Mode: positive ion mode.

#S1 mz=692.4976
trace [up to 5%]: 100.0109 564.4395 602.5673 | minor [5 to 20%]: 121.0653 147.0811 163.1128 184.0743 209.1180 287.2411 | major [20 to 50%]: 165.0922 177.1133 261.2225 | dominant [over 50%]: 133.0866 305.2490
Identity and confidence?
Ion C36H70NO11+, likely [M+NH4]+ of C36H66O11; structure open. Eluted at 417 s.
Peaks: 121.0653 C8H9O+; 133.0866 C6H13O3+; 147.0811 C10H11O+; 163.1128 C11H15O+; 165.0922 C10H13O2+; 177.1133 C8H17O4+; 184.0743 C9H12O4+•; 209.1180 C12H17O3+; 261.2225 C18H29O+; 305.2490 C20H33O2+
Candidates for C36H66O11 [M+NH4]+, with the chance of each: CCCCCCCCCCc1ccc(OCCOCCOCCOCCOCCOCCOCCOCCOCCOCCO)cc1 (in silico) (0.19); CCCCCCCCCCc1ccccc1OCCOCCOCCOCCOCCOCCOCCOCCOCCOCCO (0.04); not listed (0.77)

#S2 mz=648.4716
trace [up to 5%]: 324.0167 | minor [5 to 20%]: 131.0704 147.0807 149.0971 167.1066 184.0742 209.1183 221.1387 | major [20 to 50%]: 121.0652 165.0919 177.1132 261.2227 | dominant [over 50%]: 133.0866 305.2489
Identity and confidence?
Ion C34H66NO10+, likely [M+NH4]+ of C34H62O10; structure open. Eluted at 422 s.
Peaks: 121.0652 C8H9O+; 131.0704 C6H11O3+; 147.0807 C10H11O+; 149.0971 C10H13O+; 165.0919 C10H13O2+; 167.1066 C10H15O2+; 184.0742 C9H12O4+•; 209.1183 C12H17O3+; 261.2227 C18H29O+; 305.2489 C20H33O2+
Candidates for C34H62O10 [M+NH4]+, with the chance of each: CCCCCCCCCCc1ccc(OCCOCCOCCOCCOCCOCCOCCOCCOCCO)cc1 (in silico) (0.15); not listed (0.85)

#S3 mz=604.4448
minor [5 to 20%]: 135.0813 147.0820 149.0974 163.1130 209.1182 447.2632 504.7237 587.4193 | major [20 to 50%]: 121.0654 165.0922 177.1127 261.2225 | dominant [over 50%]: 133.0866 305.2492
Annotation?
Ion C32H62NO9+, likely [M+NH4]+ of C32H58O9; structure open. Eluted at 430 s.
Peaks: 121.0654 C8H9O+; 135.0813 C9H11O+; 147.0820 C10H11O+; 149.0974 C10H13O+; 163.1130 C11H15O+; 165.0922 C10H13O2+; 209.1182 C12H17O3+; 261.2225 C18H29O+; 305.2492 C20H33O2+; 587.4193 C32H59O9+ (NH3 lost)
Candidates for C32H58O9 [M+NH4]+, with the chance of each: CCCCCCCCCCc1ccc(OCCOCCOCCOCCOCCOCCOCCOCCO)cc1 (in silico) (0.07); CCCCCCCC(C)(C)c1ccc(OCCOCCOCCOCCOCCOCCOCCOCCO)cc1 (in silico) (0.04); not listed (0.89)

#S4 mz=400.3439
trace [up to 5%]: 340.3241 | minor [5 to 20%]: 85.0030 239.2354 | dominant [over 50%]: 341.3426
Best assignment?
Composition C23H46NO4+; not identified further. Eluted at 444 s.
Peaks: 341.3426 C22H45O2+ (CHNO2 lost)

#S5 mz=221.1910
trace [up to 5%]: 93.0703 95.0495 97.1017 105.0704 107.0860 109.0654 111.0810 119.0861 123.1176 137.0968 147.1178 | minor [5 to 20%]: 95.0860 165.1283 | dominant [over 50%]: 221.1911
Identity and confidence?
Ion C15H25O+, likely [M+H]+ of C15H24O; structure open. Eluted at 479 s.
Peaks: 93.0703 C7H9+; 95.0495 C6H7O+; 95.0860 C7H11+; 97.1017 C7H13+; 105.0704 C8H9+; 107.0860 C8H11+; 109.0654 C7H9O+; 111.0810 C7H11O+; 119.0861 C9H11+; 123.1176 C9H15+ (C6H10O lost); 137.0968 C9H13O+ (C6H12 lost); 147.1178 C11H15+ (C4H10O lost); 165.1283 C11H17O+ (C4H8 lost); 221.1911 C15H25O+ (precursor)

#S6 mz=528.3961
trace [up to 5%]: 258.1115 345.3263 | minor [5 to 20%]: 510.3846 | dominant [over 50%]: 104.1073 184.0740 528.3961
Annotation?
The ion is best explained as C26H60NO5P2+. Eluted at 480 s.
Peaks: 104.1073 C5H14NO+; 510.3846 C26H58NO4P2+ (H2O lost); 528.3961 C26H60NO5P2+ (precursor)

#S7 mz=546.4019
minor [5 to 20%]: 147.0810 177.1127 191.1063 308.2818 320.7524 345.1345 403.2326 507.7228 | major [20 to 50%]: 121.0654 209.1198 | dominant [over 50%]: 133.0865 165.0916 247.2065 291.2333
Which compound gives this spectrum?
Composition C29H56NO8+; not identified further. Eluted at 550 s.
Peaks: 121.0654 C8H9O+; 147.0810 C10H11O+; 165.0916 C10H13O2+; 209.1198 C15H15N+•; 247.2065 C17H27O+; 291.2333 C19H31O2+

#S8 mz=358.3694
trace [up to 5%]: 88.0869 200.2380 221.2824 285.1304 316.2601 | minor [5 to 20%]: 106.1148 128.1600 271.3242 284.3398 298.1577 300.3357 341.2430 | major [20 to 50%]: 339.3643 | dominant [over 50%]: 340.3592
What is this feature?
Composition C22H48NO2+; not identified further. Eluted at 826 s.
Peaks: 340.3592 C22H46NO+ (H2O lost)

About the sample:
Organism or sample type: Homo sapiens
MS platform: LTQ Orbitrap Velos
Sample: material: cells; time: 48 h; treatment: viral protein orf9c plasmid; strain: HEK293T
Data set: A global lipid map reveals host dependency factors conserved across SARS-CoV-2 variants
